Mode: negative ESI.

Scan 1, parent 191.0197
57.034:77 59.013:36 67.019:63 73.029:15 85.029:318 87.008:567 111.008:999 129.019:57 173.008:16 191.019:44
[M-H]- of Citric acid (C6H8O7); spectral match. OC(=O)CC(O)(CC(=O)O)C(=O)O. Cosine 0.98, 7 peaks. tR 6.5 min. Energy setting: 35.

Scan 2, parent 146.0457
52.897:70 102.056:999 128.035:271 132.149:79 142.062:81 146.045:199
Fragment formulas: 128.035 C5H6NO3-, 102.056 C4H8NO2-. Composition C5H8NO4-; not identified further. tR 6.5 min. Energy setting: 35.

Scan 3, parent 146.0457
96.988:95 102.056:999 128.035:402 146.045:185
Fragment formulas: 128.035 C5H6NO3-, 102.056 C4H8NO2-. Composition C5H8NO4-; not identified further. tR 6.4 min. Energy setting: 35.

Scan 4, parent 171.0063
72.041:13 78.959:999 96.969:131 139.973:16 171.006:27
Main product ions: 96.969 H2O4P-, 78.959 O3P-. Composition C3H8O6P-; not identified further. tR 6.4 min. Energy setting: 35.

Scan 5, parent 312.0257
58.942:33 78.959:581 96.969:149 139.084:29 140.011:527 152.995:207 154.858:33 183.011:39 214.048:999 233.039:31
Fragment formulas: 214.048 C5H13NO6P-, 140.011 C2H7NO4P-, 78.959 O3P-. Formula only (level 4): ion C5H16NO10P2-; adduct uncertain. tR 6.5 min. Energy setting: 35.

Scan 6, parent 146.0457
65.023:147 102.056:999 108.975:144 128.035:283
Fragments: 128.035 C5H6NO3-, 102.056 C4H8NO2-. Composition C5H8NO4-; not identified further. Class: Carboxylic acids and derivatives. tR 6.7 min. Energy setting: 35.

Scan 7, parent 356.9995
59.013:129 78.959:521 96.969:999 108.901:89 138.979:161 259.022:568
Assigned ions: 259.022 C6H12O9P-, 138.979 C2H4O5P-, 96.969 H2O4P-, 78.959 O3P-. Composition C6H15O13P2-; not identified further. tR 6.6 min. Energy setting: 35.

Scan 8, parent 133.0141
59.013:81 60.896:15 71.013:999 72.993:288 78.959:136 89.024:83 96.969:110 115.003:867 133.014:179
Peaks explained: 115.003 C4H3O4-, 72.993 C2HO3-, 71.013 C3H3O2-. Composition C4H5O5-; not identified further. tR 6.7 min. Energy setting: 35.

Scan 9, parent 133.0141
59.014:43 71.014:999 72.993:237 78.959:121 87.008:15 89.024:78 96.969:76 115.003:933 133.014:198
Composition C4H5O5-; not identified further. tR 6.6 min. Energy setting: 35.

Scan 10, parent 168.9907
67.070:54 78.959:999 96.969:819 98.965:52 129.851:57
Assigned ions: 96.969 H2O4P-, 78.959 O3P-. C3H6O6P-; most likely C3H7O6P as [M-H]-. No structure assigned. tR 6.4 min. Energy setting: 35.
Ranked candidates for C3H7O6P [M-H]-: 0.26 Dihydroxyacetone phosphate, O=C(CO)COP(=O)(O)O; 0.23 Glyceraldehyde 3-phosphate, O=CC(O)COP(=O)(O)O; 0.07 2-phosphonooxypropanoic acid, CC(OP(=O)(O)O)C(=O)O; 0.44 none of these

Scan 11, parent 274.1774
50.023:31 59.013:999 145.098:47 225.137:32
Composition C12H24N3O4-; not identified further. tR 6.7 min. Energy setting: 35.

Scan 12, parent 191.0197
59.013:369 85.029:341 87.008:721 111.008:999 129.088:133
Fragments: 111.008 C5H3O3-, 87.008 C3H3O3-, 59.013 C2H3O2-. C6H8O7, seen as [M-H]-; assigned to Citric acid, O=C(O)CC(O)(CC(=O)O)C(=O)O. Class: Carboxylic acids and derivatives. tR 6.7 min. Energy setting: 35.
Ranked candidates for C6H8O7 [M-H]-: 0.92 Citric acid, O=C(O)CC(O)(CC(=O)O)C(=O)O; 0.08 none of these

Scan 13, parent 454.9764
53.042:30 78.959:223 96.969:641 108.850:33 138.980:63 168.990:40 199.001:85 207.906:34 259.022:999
No confident match or formula. tR 6.4 min. Energy setting: 35.

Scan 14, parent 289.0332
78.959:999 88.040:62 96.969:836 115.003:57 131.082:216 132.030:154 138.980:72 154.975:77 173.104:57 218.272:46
Fragment formulas: 154.975 C2H4O6P-, 96.969 H2O4P-, 78.959 O3P-. C7H14O10P-; most likely C7H15O10P as [M-H]-. No structure assigned. Class: Organooxygen compounds. tR 6.4 min. Energy setting: 35.
Ranked candidates for C7H15O10P [M-H]-: 0.49 Sedoheptulose 7-phosphate, O=C(CO)C(O)C(O)C(O)C(O)COP(=O)(O)O; 0.04 O=P(O)(O)OCC1OC(O)(CO)C(O)C(O)C1O; 0.47 none of these

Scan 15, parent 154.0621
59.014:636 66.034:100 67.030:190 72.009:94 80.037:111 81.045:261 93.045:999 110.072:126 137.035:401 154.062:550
Main product ions: 137.035 C6H5N2O2-, 93.045 C5H5N2-, 81.045 C4H5N2-, 67.030 C3H3N2-. Formula C6H9N3O2, ion [M-H]-. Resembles histidine (O=C(O)C(N)Cc1cnc[nH]1) but not peak for peak; possibly an isomer. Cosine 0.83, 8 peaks. tR 6.7 min. Energy setting: 35.

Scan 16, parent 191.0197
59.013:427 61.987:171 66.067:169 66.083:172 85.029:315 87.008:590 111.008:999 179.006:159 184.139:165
Peaks explained: 111.008 C5H3O3-, 87.008 C3H3O3-, 85.029 C4H5O2-, 59.013 C2H3O2-. Composition C6H7O7-; not identified further. Class: Carboxylic acids and derivatives. tR 6.8 min. Energy setting: 35.

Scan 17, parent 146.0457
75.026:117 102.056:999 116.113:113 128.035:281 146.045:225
Main product ions: 128.035 C5H6NO3-, 102.056 C4H8NO2-. Composition C5H8NO4-; not identified further. tR 6.6 min. Energy setting: 35.

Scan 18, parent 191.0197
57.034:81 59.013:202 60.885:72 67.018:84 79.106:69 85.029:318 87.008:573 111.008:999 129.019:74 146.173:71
[M-H]-, C6H8O7, O=C(O)CC(O)(CC(=O)O)C(=O)O, Citric acid [level 2]. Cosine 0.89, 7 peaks. tR 6.6 min. Energy setting: 35.

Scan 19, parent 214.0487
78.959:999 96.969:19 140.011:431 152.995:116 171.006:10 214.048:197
Fragments: 152.995 C3H6O5P-, 140.011 C2H7NO4P-, 78.959 O3P-. Composition C5H13NO6P-; not identified further. Class: Glycerophospholipids. tR 6.5 min. Energy setting: 35.

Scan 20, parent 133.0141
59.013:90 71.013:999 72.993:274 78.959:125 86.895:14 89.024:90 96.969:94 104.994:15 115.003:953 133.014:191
Composition C4H5O5-; not identified further. tR 6.6 min. Energy setting: 35.

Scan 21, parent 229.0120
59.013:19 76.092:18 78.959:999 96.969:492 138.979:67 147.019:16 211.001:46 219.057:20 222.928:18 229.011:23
Peaks explained: 211.001 C5H8O7P-, 138.979 C2H4O5P-, 96.969 H2O4P-, 78.959 O3P-. Composition C5H10O8P-; not identified further. tR 6.5 min. Energy setting: 35.

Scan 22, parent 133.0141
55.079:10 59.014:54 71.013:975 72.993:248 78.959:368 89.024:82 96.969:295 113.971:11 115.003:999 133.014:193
Peaks explained: 115.003 C4H3O4-, 89.024 C3H5O3-, 72.993 C2HO3-, 71.013 C3H3O2-, 59.014 C2H3O2-. Composition C4H5O5-; not identified further. tR 6.4 min. Energy setting: 35.

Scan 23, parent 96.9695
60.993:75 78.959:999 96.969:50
Composition H2O4P-; not identified further. May be an in-source fragment. tR 6.8 min. Energy setting: 35.

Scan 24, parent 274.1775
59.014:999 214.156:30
Composition C12H24N3O4-; not identified further. tR 6.5 min. Energy setting: 35.

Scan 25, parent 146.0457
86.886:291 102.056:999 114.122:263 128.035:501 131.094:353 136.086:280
Fragment formulas: 128.035 C5H6NO3-, 102.056 C4H8NO2-. Composition C5H8NO4-; not identified further. Class: Carboxylic acids and derivatives. tR 6.8 min. Energy setting: 35.

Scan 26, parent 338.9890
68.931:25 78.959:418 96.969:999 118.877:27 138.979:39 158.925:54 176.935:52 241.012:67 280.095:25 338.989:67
Assigned ions: 241.012 C6H10O8P-, 96.969 H2O4P-, 78.959 O3P-. C6H13O12P2-; most likely C6H14O12P2 as [M-H]-. No structure assigned. Class: Organooxygen compounds. tR 6.6 min. Energy setting: 35.
Ranked candidates for C6H14O12P2 [M-H]-: 0.30 Fosfructose, O=P(O)(O)OCC1OC(O)(COP(=O)(O)O)C(O)C1O; 0.14 1,6-di-O-phosphono-fructose, O=C(COP(=O)(O)O)C(O)C(O)C(O)COP(=O)(O)O; 0.13 Fructose 2,6-bisphosphate, O=P(O)(O)OCC1OC(CO)(OP(=O)(O)O)C(O)C1O; 0.43 none of these

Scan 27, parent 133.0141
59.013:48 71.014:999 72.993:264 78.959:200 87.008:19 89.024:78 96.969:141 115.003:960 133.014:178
Assigned ions: 115.003 C4H3O4-, 89.024 C3H5O3-, 72.993 C2HO3-, 71.014 C3H3O2-. Composition C4H5O5-; not identified further. tR 6.5 min. Energy setting: 35.

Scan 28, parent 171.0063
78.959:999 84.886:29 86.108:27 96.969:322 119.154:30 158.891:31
Main product ions: 96.969 H2O4P-, 78.959 O3P-. Composition C3H8O6P-; not identified further. tR 6.6 min. Energy setting: 35.

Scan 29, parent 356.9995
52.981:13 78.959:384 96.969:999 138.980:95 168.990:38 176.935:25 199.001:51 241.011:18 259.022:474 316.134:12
Assigned ions: 259.022 C6H12O9P-, 96.969 H2O4P-. Composition C6H15O13P2-; not identified further. tR 6.5 min. Energy setting: 35.

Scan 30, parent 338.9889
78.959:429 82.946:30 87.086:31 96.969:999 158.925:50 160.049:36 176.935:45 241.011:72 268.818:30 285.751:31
Fragment formulas: 96.969 H2O4P-, 78.959 O3P-. C6H13O12P2-; most likely C6H14O12P2 as [M-H]-. No structure assigned. Class: Organooxygen compounds. tR 6.7 min. Energy setting: 35.
Ranked candidates for C6H14O12P2 [M-H]-: 0.30 Fosfructose, O=P(O)(O)OCC1OC(O)(COP(=O)(O)O)C(O)C1O; 0.14 1,6-di-O-phosphono-fructose, O=C(COP(=O)(O)O)C(O)C(O)C(O)COP(=O)(O)O; 0.13 Fructose 2,6-bisphosphate, O=P(O)(O)OCC1OC(CO)(OP(=O)(O)O)C(O)C1O; 0.43 none of these

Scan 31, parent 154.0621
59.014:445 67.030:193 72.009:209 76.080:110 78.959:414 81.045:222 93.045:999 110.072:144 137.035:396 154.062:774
Peaks explained: 93.045 C5H5N2-, 59.014 C2H3O2-. Composition C6H8N3O2-; not identified further. tR 6.4 min. Energy setting: 35.

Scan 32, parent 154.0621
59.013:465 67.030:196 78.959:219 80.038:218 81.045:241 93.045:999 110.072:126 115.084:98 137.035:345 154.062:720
Assigned ions: 137.035 C6H5N2O2-, 93.045 C5H5N2-, 81.045 C4H5N2-. Level 3: C6H9N3O2 | [M-H]- | histidine or isomer | NC(Cc1cnc[nH]1)C(=O)O. Class: Carboxylic acids and derivatives. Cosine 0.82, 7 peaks. tR 6.5 min. Energy setting: 35.

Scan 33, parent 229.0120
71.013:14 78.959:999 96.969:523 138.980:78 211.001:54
Main product ions: 138.980 C2H4O5P-, 96.969 H2O4P-, 78.959 O3P-. Composition C5H10O8P-; not identified further. tR 6.4 min. Energy setting: 35.

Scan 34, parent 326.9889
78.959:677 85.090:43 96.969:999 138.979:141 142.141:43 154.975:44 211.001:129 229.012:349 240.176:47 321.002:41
Fragments: 229.012 C5H10O8P-, 96.969 H2O4P-, 78.959 O3P-. Composition C5H13O12P2-; not identified further. tR 6.4 min. Energy setting: 35.

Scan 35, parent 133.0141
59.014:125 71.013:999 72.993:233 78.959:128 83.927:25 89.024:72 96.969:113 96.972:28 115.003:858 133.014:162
Main product ions: 115.003 C4H3O4-, 71.013 C3H3O2-. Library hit: Malic acid; C4H6O5; [M-H]-; O=C(O)CC(O)C(=O)O. (Organic acids and derivatives > Hydroxy acids and derivatives). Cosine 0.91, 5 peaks. tR 6.8 min. Energy setting: 35.

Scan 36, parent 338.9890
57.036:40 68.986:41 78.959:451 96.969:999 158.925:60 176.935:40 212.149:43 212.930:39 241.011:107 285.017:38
Fragments: 241.011 C6H10O8P-, 96.969 H2O4P-, 78.959 O3P-. C6H13O12P2-; most likely C6H14O12P2 as [M-H]-. No structure assigned. Class: Organooxygen compounds. tR 6.7 min. Energy setting: 35.
Ranked candidates for C6H14O12P2 [M-H]-: 0.30 Fosfructose, O=P(O)(O)OCC1OC(O)(COP(=O)(O)O)C(O)C1O; 0.14 1,6-di-O-phosphono-fructose, O=C(COP(=O)(O)O)C(O)C(O)C(O)COP(=O)(O)O; 0.13 Fructose 2,6-bisphosphate, O=P(O)(O)OCC1OC(CO)(OP(=O)(O)O)C(O)C1O; 0.43 none of these

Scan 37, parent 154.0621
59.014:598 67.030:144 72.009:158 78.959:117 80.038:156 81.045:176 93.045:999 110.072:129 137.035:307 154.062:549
Main product ions: 137.035 C6H5N2O2-, 93.045 C5H5N2-, 81.045 C4H5N2-. C6H9N3O2, [M-H]-: histidine or an isomer (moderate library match). NC(Cc1cnc[nH]1)C(=O)O. Belongs to Organic acids and derivatives / Carboxylic acids and derivatives. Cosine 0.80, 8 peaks. tR 6.8 min. Energy setting: 35.

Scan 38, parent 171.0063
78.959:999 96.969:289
Fragments: 96.969 H2O4P-, 78.959 O3P-. Composition C3H8O6P-; not identified further. tR 6.5 min. Energy setting: 35.

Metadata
Organism or sample type: Vibrio cholerae
Instrument: Thermo Fusion Orbitrap
Study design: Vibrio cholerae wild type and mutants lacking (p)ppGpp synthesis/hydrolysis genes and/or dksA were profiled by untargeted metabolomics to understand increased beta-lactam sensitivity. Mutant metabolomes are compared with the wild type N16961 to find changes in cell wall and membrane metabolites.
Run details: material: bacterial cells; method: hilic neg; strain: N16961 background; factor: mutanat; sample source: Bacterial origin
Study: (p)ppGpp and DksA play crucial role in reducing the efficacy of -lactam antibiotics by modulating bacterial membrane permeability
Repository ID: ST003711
